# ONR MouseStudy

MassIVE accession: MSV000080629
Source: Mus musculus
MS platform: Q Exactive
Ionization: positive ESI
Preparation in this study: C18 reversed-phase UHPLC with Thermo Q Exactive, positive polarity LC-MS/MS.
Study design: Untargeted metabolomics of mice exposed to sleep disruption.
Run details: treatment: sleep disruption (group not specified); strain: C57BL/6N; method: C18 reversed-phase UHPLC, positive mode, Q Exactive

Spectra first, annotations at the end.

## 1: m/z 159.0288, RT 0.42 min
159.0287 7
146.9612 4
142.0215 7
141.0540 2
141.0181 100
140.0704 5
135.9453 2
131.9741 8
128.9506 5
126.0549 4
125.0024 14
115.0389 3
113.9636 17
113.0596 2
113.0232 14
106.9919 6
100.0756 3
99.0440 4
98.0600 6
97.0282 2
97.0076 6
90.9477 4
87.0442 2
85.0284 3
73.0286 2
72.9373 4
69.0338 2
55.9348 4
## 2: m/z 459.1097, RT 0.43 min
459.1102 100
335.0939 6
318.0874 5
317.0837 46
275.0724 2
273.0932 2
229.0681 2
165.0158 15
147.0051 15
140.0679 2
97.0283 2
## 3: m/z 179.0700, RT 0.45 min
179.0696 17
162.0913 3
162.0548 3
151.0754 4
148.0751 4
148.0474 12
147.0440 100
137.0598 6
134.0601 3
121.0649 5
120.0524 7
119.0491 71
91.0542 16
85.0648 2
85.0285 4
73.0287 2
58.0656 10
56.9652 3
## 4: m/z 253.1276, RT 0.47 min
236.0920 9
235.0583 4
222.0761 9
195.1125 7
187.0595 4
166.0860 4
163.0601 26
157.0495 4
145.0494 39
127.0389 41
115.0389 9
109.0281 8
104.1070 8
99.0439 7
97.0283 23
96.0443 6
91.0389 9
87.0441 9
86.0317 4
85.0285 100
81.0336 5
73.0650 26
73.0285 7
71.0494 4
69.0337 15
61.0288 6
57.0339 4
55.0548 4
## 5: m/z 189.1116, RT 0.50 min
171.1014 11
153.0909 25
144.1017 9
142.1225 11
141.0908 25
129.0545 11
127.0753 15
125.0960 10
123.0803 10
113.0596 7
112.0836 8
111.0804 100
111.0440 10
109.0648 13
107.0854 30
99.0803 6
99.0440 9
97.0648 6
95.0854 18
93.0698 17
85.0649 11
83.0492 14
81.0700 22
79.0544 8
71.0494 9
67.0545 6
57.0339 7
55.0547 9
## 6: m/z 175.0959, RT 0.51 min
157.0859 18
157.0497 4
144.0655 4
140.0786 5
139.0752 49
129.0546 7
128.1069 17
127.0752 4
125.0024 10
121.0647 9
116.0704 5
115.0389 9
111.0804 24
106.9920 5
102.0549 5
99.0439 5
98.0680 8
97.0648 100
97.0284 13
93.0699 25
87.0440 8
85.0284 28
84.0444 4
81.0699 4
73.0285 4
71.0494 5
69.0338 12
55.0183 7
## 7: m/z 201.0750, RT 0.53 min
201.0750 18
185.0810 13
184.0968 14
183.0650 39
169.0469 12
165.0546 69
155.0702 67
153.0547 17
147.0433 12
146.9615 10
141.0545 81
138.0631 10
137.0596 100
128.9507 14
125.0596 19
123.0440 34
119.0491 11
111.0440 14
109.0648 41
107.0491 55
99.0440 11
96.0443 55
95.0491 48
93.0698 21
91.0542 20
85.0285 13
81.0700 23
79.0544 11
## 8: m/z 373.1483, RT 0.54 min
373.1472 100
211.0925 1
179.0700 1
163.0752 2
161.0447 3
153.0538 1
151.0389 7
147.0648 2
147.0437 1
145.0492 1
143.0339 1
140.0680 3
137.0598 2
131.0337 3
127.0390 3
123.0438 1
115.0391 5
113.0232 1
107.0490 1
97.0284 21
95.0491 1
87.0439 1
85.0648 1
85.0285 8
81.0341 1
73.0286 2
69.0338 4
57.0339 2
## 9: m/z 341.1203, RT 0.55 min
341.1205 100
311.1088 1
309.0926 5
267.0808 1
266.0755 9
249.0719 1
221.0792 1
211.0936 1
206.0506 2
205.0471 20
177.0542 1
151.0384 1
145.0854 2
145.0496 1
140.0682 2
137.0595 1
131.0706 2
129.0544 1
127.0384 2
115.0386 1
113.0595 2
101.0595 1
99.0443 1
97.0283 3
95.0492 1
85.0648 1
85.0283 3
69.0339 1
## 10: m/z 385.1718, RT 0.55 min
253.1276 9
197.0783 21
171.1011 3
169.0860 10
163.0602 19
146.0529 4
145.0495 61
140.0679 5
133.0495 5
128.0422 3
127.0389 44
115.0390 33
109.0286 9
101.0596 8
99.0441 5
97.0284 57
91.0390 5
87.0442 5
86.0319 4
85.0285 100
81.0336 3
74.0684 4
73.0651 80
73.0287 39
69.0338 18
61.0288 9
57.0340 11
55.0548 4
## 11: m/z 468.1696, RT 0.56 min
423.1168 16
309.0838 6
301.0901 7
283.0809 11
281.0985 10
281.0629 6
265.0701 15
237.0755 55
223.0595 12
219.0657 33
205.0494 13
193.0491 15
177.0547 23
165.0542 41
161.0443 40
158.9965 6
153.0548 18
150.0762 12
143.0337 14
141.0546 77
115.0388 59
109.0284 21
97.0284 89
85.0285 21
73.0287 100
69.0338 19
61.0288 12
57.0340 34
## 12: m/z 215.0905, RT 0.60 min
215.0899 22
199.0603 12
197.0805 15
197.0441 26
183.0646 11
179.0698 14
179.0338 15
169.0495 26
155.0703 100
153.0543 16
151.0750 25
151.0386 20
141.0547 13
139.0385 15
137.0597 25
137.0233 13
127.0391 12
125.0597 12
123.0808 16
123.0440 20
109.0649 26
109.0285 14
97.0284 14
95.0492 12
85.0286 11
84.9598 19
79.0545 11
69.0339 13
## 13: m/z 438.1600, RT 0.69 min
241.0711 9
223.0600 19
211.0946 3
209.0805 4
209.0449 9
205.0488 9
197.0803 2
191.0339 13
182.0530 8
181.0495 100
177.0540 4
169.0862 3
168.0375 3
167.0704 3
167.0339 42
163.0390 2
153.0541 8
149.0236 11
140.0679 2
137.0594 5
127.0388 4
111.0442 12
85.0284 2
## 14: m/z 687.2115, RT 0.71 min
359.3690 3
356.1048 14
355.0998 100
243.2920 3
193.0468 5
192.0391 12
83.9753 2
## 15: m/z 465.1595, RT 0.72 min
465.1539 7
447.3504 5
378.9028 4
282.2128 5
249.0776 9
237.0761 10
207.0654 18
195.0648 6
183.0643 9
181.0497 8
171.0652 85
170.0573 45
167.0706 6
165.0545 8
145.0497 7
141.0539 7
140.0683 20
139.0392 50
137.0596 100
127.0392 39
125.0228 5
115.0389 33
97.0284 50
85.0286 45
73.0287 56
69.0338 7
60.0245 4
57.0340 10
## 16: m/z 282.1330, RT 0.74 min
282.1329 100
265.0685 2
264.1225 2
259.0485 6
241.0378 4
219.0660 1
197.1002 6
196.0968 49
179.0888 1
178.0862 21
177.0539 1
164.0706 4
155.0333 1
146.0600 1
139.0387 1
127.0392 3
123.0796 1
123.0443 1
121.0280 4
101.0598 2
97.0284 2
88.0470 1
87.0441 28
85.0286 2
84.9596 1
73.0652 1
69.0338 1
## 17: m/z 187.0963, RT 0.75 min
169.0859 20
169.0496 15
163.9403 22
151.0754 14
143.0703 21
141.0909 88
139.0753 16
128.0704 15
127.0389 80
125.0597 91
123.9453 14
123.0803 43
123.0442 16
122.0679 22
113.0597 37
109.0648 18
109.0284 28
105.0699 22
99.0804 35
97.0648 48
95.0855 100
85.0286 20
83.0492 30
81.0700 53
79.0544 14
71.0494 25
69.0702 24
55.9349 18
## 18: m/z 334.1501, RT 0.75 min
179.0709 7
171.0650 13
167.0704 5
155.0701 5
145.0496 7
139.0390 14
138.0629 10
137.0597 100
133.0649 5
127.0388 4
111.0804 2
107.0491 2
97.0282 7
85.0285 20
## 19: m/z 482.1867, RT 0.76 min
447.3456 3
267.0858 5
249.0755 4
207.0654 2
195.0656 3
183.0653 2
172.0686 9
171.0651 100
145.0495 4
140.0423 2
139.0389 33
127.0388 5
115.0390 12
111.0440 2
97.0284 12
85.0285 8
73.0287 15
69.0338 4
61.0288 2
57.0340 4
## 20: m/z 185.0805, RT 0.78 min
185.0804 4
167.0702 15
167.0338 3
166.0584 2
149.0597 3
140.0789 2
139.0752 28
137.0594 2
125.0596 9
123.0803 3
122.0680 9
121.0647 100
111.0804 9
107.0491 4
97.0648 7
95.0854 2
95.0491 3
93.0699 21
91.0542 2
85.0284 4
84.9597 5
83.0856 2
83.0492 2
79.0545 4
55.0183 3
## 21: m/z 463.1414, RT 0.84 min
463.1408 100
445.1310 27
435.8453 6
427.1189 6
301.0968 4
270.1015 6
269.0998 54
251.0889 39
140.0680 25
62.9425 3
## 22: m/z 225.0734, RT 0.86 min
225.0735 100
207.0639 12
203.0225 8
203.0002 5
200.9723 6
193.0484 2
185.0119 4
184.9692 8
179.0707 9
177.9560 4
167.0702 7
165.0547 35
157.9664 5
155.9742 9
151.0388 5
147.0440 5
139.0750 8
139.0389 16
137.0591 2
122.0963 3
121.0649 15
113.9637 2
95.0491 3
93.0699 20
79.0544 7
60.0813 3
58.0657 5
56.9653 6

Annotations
1 (159.0288): Ion C6H7O5+, likely [M+H]+ of C6H6O5; structure open.
Possible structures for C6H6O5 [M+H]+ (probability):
  0.12 O=c1cc(CO)oc(O)c1O (in silico)
  0.88 other
Assigned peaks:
  m/z 113.0232 C5H5O3+ (loss of CH2O2)
  m/z 141.0181 C6H5O4+ (loss of H2O)
  m/z 159.0287 precursor
2 (459.1097): Ion C17H24NaO13+, likely [M+Na]+ of C17H24O13; structure open.
Assigned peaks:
  m/z 97.0283 C5H5O2+
  m/z 147.0051 C6H4NaO3+
  m/z 165.0158 C6H6NaO4+
  m/z 229.0681 C8H14NaO6+
  m/z 273.0932 C10H18NaO7+
  m/z 275.0724 C9H16NaO8+
  m/z 317.0837 C11H18NaO9+
  m/z 335.0939 C11H20NaO10+
  m/z 459.1102 precursor
3 (179.0700): Ion formula C10H11O3+; adduct and structure open.
Assigned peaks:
  m/z 91.0542 C7H7+ (loss of C3H4O3)
  m/z 119.0491 C8H7O+ (loss of C2H4O2)
  m/z 147.0440 C9H7O2+ (loss of CH4O)
  m/z 151.0754 C9H11O2+ (loss of CO)
  m/z 179.0696 precursor
4 (253.1276): Ion C10H21O7+, likely [M+H]+ of C10H20O7; structure open.
Assigned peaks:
  m/z 57.0339 C3H5O+
  m/z 61.0288 C2H5O2+
  m/z 69.0337 C4H5O+
  m/z 71.0494 C4H7O+
  m/z 73.0285 C3H5O2+
  m/z 73.0650 C4H9O+
  m/z 81.0336 C5H5O+
  m/z 85.0285 C4H5O2+
  m/z 87.0441 C4H7O2+
  m/z 91.0389 C3H7O3+
  m/z 97.0283 C5H5O2+
  m/z 99.0439 C5H7O2+
  m/z 109.0281 C6H5O2+
  m/z 115.0389 C5H7O3+
  m/z 127.0389 C6H7O3+
  m/z 157.0495 C7H9O4+ (loss of C3H12O3)
  m/z 163.0601 C6H11O5+ (loss of C4H10O2)
  m/z 187.0595 C8H11O5+ (loss of C2H10O2)
5 (189.1116): Ion formula C9H17O4+; adduct and structure open.
Assigned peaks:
  m/z 55.0547 C4H7+
  m/z 57.0339 C3H5O+
  m/z 67.0545 C5H7+
  m/z 71.0494 C4H7O+
  m/z 79.0544 C6H7+
  m/z 81.0700 C6H9+
  m/z 83.0492 C5H7O+
  m/z 85.0649 C5H9O+
  m/z 93.0698 C7H9+ (loss of C2H8O4)
  m/z 95.0854 C7H11+ (loss of C2H6O4)
  m/z 97.0648 C6H9O+ (loss of C3H8O3)
  m/z 99.0440 C5H7O2+ (loss of C4H10O2)
  m/z 99.0803 C6H11O+ (loss of C3H6O3)
  m/z 107.0854 C8H11+ (loss of CH6O4)
  m/z 109.0648 C7H9O+ (loss of C2H8O3)
  m/z 111.0440 C6H7O2+ (loss of C3H10O2)
  m/z 111.0804 C7H11O+ (loss of C2H6O3)
  m/z 113.0596 C6H9O2+ (loss of C3H8O2)
  m/z 123.0803 C8H11O+ (loss of CH6O3)
  m/z 125.0960 C8H13O+ (loss of CH2O2 + H2O)
  m/z 127.0753 C7H11O2+ (loss of C2H6O2)
  m/z 129.0545 C6H9O3+ (loss of C3H8O)
  m/z 141.0908 C8H13O2+ (loss of CH4O2)
  m/z 153.0909 C9H13O2+ (loss of 2 H2O)
  m/z 171.1014 C9H15O3+ (loss of H2O)
6 (175.0959): Ion formula C8H15O4+; adduct and structure open.
Assigned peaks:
  m/z 55.0183 C3H3O+
  m/z 69.0338 C4H5O+
  m/z 71.0494 C4H7O+
  m/z 73.0285 C3H5O2+
  m/z 81.0699 C6H9+ (loss of C2H6O4)
  m/z 85.0284 C4H5O2+ (loss of C4H10O2)
  m/z 87.0440 C4H7O2+ (loss of C4H8O2)
  m/z 93.0699 C7H9+ (loss of CH6O4)
  m/z 97.0284 C5H5O2+ (loss of C3H10O2)
  m/z 97.0648 C6H9O+ (loss of C2H6O3)
  m/z 99.0439 C5H7O2+ (loss of C3H8O2)
  m/z 111.0804 C7H11O+ (loss of CH2O2 + H2O)
  m/z 115.0389 C5H7O3+ (loss of C3H8O)
  m/z 127.0752 C7H11O2+ (loss of CH4O2)
  m/z 129.0546 C6H9O3+ (loss of C2H6O)
  m/z 139.0752 C8H11O2+ (loss of 2 H2O)
  m/z 157.0859 C8H13O3+ (loss of H2O)
7 (201.0750): Ion formula C9H13O5+; adduct and structure open.
Assigned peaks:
  m/z 79.0544 C6H7+
  m/z 81.0700 C6H9+
  m/z 85.0285 C4H5O2+
  m/z 91.0542 C7H7+
  m/z 93.0698 C7H9+
  m/z 95.0491 C6H7O+
  m/z 99.0440 C5H7O2+
  m/z 107.0491 C7H7O+ (loss of C2H6O4)
  m/z 109.0648 C7H9O+ (loss of C2H4O4)
  m/z 111.0440 C6H7O2+ (loss of C3H6O3)
  m/z 119.0491 C8H7O+ (loss of CH6O4)
  m/z 123.0440 C7H7O2+ (loss of C2H6O3)
  m/z 125.0596 C7H9O2+ (loss of C2H4O3)
  m/z 141.0545 C7H9O3+ (loss of C2H4O2)
  m/z 147.0433 C9H7O2+ (loss of 3 H2O)
  m/z 153.0547 C8H9O3+ (loss of CH4O2)
  m/z 155.0702 C8H11O3+ (loss of CH2O2)
  m/z 165.0546 C9H9O3+ (loss of 2 H2O)
  m/z 183.0650 C9H11O4+ (loss of H2O)
  m/z 201.0750 precursor
8 (373.1483): Best ion formula, uncertain: C17H25O9+.
Assigned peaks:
  m/z 57.0339 C3H5O+
  m/z 69.0338 C4H5O+
  m/z 73.0286 C3H5O2+
  m/z 85.0285 C4H5O2+
  m/z 97.0284 C5H5O2+
  m/z 107.0490 C7H7O+
  m/z 113.0232 C5H5O3+
  m/z 115.0391 C5H7O3+
  m/z 127.0390 C6H7O3+
  m/z 131.0337 C5H7O4+
  m/z 143.0339 C6H7O4+
  m/z 147.0437 C9H7O2+
  m/z 147.0648 C6H11O4+
  m/z 151.0389 C8H7O3+
  m/z 161.0447 C6H9O5+
  m/z 163.0752 C10H11O2+
  m/z 373.1472 precursor
9 (341.1203): Ion C14H22NaO8+, likely [M+Na]+ of C14H22O8; structure open.
Assigned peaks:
  m/z 69.0339 C4H5O+
  m/z 85.0283 C4H5O2+
  m/z 97.0283 C5H5O2+
  m/z 113.0595 C6H9O2+
  m/z 115.0386 C5H7O3+
  m/z 127.0384 C6H7O3+
  m/z 131.0706 C6H11O3+
  m/z 145.0496 C6H9O4+
  m/z 145.0854 C7H13O3+
  m/z 205.0471 C9H10NaO4+
  m/z 211.0936 C9H16NaO4+
  m/z 266.0755 C11H15NaO6+•
  m/z 341.1205 precursor
10 (385.1718): Ion C15H29O11+, likely [M+H]+ of C15H28O11; structure open.
Assigned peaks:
  m/z 57.0340 C3H5O+
  m/z 61.0288 C2H5O2+
  m/z 69.0338 C4H5O+
  m/z 73.0287 C3H5O2+
  m/z 73.0651 C4H9O+
  m/z 85.0285 C4H5O2+
  m/z 87.0442 C4H7O2+
  m/z 91.0390 C3H7O3+
  m/z 97.0284 C5H5O2+
  m/z 99.0441 C5H7O2+
  m/z 101.0596 C5H9O2+
  m/z 109.0286 C6H5O2+
  m/z 115.0390 C5H7O3+
  m/z 127.0389 C6H7O3+
  m/z 133.0495 C5H9O4+
  m/z 145.0495 C6H9O4+
  m/z 163.0602 C6H11O5+
  m/z 169.0860 C9H13O3+
  m/z 253.1276 C10H21O7+
11 (468.1696): Ion formula C18H30NO13+; adduct and structure open.
Assigned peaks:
  m/z 57.0340 C3H5O+
  m/z 61.0288 C2H5O2+
  m/z 69.0338 C4H5O+
  m/z 73.0287 C3H5O2+
  m/z 85.0285 C4H5O2+
  m/z 97.0284 C5H5O2+
  m/z 109.0284 C6H5O2+
  m/z 115.0388 C5H7O3+
  m/z 141.0546 C7H9O3+
  m/z 143.0337 C6H7O4+
  m/z 150.0762 C5H12NO4+
  m/z 153.0548 C8H9O3+
  m/z 161.0443 C6H9O5+
  m/z 165.0542 C9H9O3+
  m/z 177.0547 C10H9O3+
  m/z 193.0491 C10H9O4+
  m/z 205.0494 C11H9O4+
  m/z 219.0657 C12H11O4+
  m/z 223.0595 C11H11O5+
  m/z 237.0755 C12H13O5+
  m/z 301.0901 C13H17O8+
12 (215.0905): Ion C10H15O5+, likely [M+H]+ of C10H14O5; structure open.
Assigned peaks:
  m/z 69.0339 C4H5O+
  m/z 79.0545 C6H7+
  m/z 85.0286 C4H5O2+
  m/z 95.0492 C6H7O+
  m/z 97.0284 C5H5O2+
  m/z 109.0285 C6H5O2+
  m/z 109.0649 C7H9O+
  m/z 123.0440 C7H7O2+ (loss of C3H8O3)
  m/z 123.0808 C8H11O+ (loss of C2H4O4)
  m/z 125.0597 C7H9O2+ (loss of C3H6O3)
  m/z 127.0391 C6H7O3+ (loss of C4H8O2)
  m/z 137.0233 C7H5O3+ (loss of C3H10O2)
  m/z 139.0385 C7H7O3+ (loss of C3H8O2)
  m/z 141.0547 C7H9O3+ (loss of C3H6O2)
  m/z 151.0386 C8H7O3+ (loss of C2H8O2)
  m/z 151.0750 C9H11O2+ (loss of CH2O2 + H2O)
  m/z 153.0543 C8H9O3+ (loss of C2H6O2)
  m/z 155.0703 C8H11O3+ (loss of C2H4O2)
  m/z 169.0495 C8H9O4+ (loss of C2H6O)
  m/z 179.0698 C10H11O3+ (loss of 2 H2O)
  m/z 183.0646 C9H11O4+ (loss of CH4O)
  m/z 197.0805 C10H13O4+ (loss of H2O)
  m/z 199.0603 C9H11O5+ (loss of CH4)
  m/z 215.0899 precursor
13 (438.1600): Ion C17H28NO12+, likely [M+NH4]+ of C17H24O12; structure open. Class: Prenol lipids.
Possible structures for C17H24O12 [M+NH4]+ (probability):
  0.15 COC(=O)C1=COC(OC2OC(CO)C(O)C(O)C2O)C(=CCO)C1CC(=O)O
  0.11 COC(=O)C1=COC(OC2OC(CO)C(O)C(O)C2O)C(C2CO2)C1CC(=O)O
  0.05 COC(=O)C1=COC(OC2OC(CO)C(O)C(O)C2O)C(=CCO)C1C(=O)OC
  0.69 other
Assigned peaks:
  m/z 111.0442 C6H7O2+
  m/z 127.0388 C6H7O3+
  m/z 149.0236 C8H5O3+
  m/z 153.0541 C8H9O3+
  m/z 167.0339 C8H7O4+
  m/z 177.0540 C10H9O3+
  m/z 181.0495 C9H9O4+
  m/z 191.0339 C10H7O4+
  m/z 205.0488 C11H9O4+
  m/z 209.0449 C10H9O5+
  m/z 223.0600 C11H11O5+
  m/z 241.0711 C11H13O6+
14 (687.2115): Ion formula C28H40NaO18+; adduct and structure open. Class: Organooxygen compounds.
Assigned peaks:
  m/z 192.0391 C8H9NaO4+•
  m/z 193.0468 C8H10NaO4+
  m/z 355.0998 C14H20NaO9+
15 (465.1595): Ion formula C19H29O13+; adduct and structure open.
Assigned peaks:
  m/z 57.0340 C3H5O+
  m/z 69.0338 C4H5O+
  m/z 73.0287 C3H5O2+
  m/z 85.0286 C4H5O2+
  m/z 97.0284 C5H5O2+
  m/z 115.0389 C5H7O3+
  m/z 125.0228 C6H5O3+
  m/z 127.0392 C6H7O3+
  m/z 139.0392 C7H7O3+
  m/z 141.0539 C7H9O3+
  m/z 145.0497 C6H9O4+
  m/z 165.0545 C9H9O3+
  m/z 167.0706 C9H11O3+
  m/z 170.0573 C8H10O4+•
  m/z 171.0652 C8H11O4+
  m/z 181.0497 C9H9O4+
  m/z 183.0643 C9H11O4+
  m/z 195.0648 C10H11O4+
  m/z 207.0654 C11H11O4+
  m/z 237.0761 C12H13O5+
16 (282.1330): Ion C14H20NO5+, likely [M+H]+ of C14H19NO5; structure open.
Possible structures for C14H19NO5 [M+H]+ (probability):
  0.52 Sanfetrinem, COC1CCCC2C1=C(C(=O)O)N1C(=O)C(C(C)O)C21
  0.08 COC1CCC2C(=C(C(=O)O)N3C(=O)C(C(C)O)C23)C1
  0.40 other
Assigned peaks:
  m/z 87.0441 C4H7O2+
  m/z 121.0280 C7H5O2+
  m/z 127.0392 C6H7O3+
  m/z 164.0706 C9H10NO2+
  m/z 178.0862 C10H12NO2+
  m/z 196.0968 C10H14NO3+ (loss of C4H6O2)
  m/z 264.1225 C14H18NO4+ (loss of H2O)
  m/z 282.1329 precursor
17 (187.0963): Ion C9H15O4+, likely [M+H]+ of C9H14O4; structure open.
Assigned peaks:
  m/z 69.0702 C5H9+
  m/z 71.0494 C4H7O+
  m/z 79.0544 C6H7+
  m/z 81.0700 C6H9+
  m/z 83.0492 C5H7O+
  m/z 85.0286 C4H5O2+
  m/z 95.0855 C7H11+ (loss of C2H4O4)
  m/z 97.0648 C6H9O+ (loss of C3H6O3)
  m/z 99.0804 C6H11O+ (loss of C3H4O3)
  m/z 105.0699 C8H9+ (loss of CH6O4)
  m/z 109.0284 C6H5O2+ (loss of C3H10O2)
  m/z 109.0648 C7H9O+ (loss of C2H6O3)
  m/z 113.0597 C6H9O2+ (loss of C3H6O2)
  m/z 123.0442 C7H7O2+ (loss of C2H8O2)
  m/z 123.0803 C8H11O+ (loss of CH2O2 + H2O)
  m/z 125.0597 C7H9O2+ (loss of C2H6O2)
  m/z 127.0389 C6H7O3+ (loss of C3H8O)
  m/z 139.0753 C8H11O2+ (loss of CH4O2)
  m/z 141.0909 C8H13O2+ (loss of CH2O2)
  m/z 143.0703 C7H11O3+ (loss of C2H4O)
  m/z 151.0754 C9H11O2+ (loss of 2 H2O)
  m/z 169.0859 C9H13O3+ (loss of H2O)
18 (334.1501): Tentative: 2-Hydroxy-4-(2-hydroxyethyl)phenyl-beta-D-glucopyranoside (C14H20O8, [M+NH4]+), OCCc1ccc(OC2OC(CO)C(O)C(O)C2O)c(O)c1, or a close isomer. Compound class: Organooxygen compounds.
Assigned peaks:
  m/z 85.0285 C4H5O2+
  m/z 127.0388 C6H7O3+
  m/z 145.0496 C6H9O4+
  m/z 155.0701 C8H11O3+
  m/z 179.0709 C10H11O3+
19 (482.1867): Ion C19H32NO13+, likely [M+NH4]+ of C19H28O13; structure open. Class: Organooxygen compounds.
Possible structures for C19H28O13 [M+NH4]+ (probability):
  0.15 COc1cc(OC2OC(COC3OCC(O)C(O)C3O)C(O)C(O)C2O)cc(OC)c1O (in silico)
  0.08 COc1cc(O)cc(OC)c1OC1OC(COC2OCC(O)C(O)C2O)C(O)C(O)C1O
  0.77 other
Assigned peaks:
  m/z 57.0340 C3H5O+
  m/z 69.0338 C4H5O+
  m/z 73.0287 C3H5O2+
  m/z 85.0285 C4H5O2+
  m/z 97.0284 C5H5O2+
  m/z 115.0390 C5H7O3+
  m/z 127.0388 C6H7O3+
  m/z 139.0389 C7H7O3+
  m/z 171.0651 C8H11O4+
20 (185.0805): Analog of Hydroxyphenyllactic acid (O=C(O)C(O)Cc1ccc(O)cc1); mass difference +2.0157, +H2. That gives C9H12O4 ([M+H]+). Treat the relationship as a lead only.
Assigned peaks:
  m/z 79.0545 C6H7+
  m/z 83.0856 C6H11+
  m/z 85.0284 C4H5O2+
  m/z 91.0542 C7H7+ (loss of C2H6O4)
  m/z 93.0699 C7H9+ (loss of C2H4O4)
  m/z 95.0491 C6H7O+ (loss of C3H6O3)
  m/z 95.0854 C7H11+ (loss of C2H2O4)
  m/z 97.0648 C6H9O+ (loss of C3H4O3)
  m/z 107.0491 C7H7O+ (loss of C2H6O3)
  m/z 111.0804 C7H11O+ (loss of C2H2O3)
  m/z 123.0803 C8H11O+ (loss of CH2O3)
  m/z 125.0596 C7H9O2+ (loss of C2H4O2)
  m/z 139.0752 C8H11O2+ (loss of CH2O2)
  m/z 149.0597 C9H9O2+ (loss of 2 H2O)
  m/z 167.0702 C9H11O3+ (loss of H2O)
  m/z 185.0804 precursor
21 (463.1414): Ion formula C17H28NaO13+; adduct and structure open.
Assigned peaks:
  m/z 251.0889 C11H16NaO5+
  m/z 269.0998 C11H18NaO6+
  m/z 445.1310 C17H26NaO12+ (loss of H2O)
  m/z 463.1408 precursor
22 (225.0734): Ion formula C9H14NaO5+; adduct and structure open. Another ion of the same compound would help confirm this.
Assigned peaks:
  m/z 79.0544 C6H7+
  m/z 93.0699 C7H9+
  m/z 95.0491 C6H7O+
  m/z 139.0389 C7H7O3+ (loss of C2H7NaO2)
  m/z 139.0750 C8H11O2+ (loss of CH3NaO3)
  m/z 147.0440 C9H7O2+ (loss of H7NaO3)
  m/z 151.0388 C8H7O3+ (loss of CH7NaO2)
  m/z 165.0547 C9H9O3+ (loss of H5NaO2)
  m/z 167.0702 C9H11O3+ (loss of H3NaO2)
  m/z 225.0735 precursor
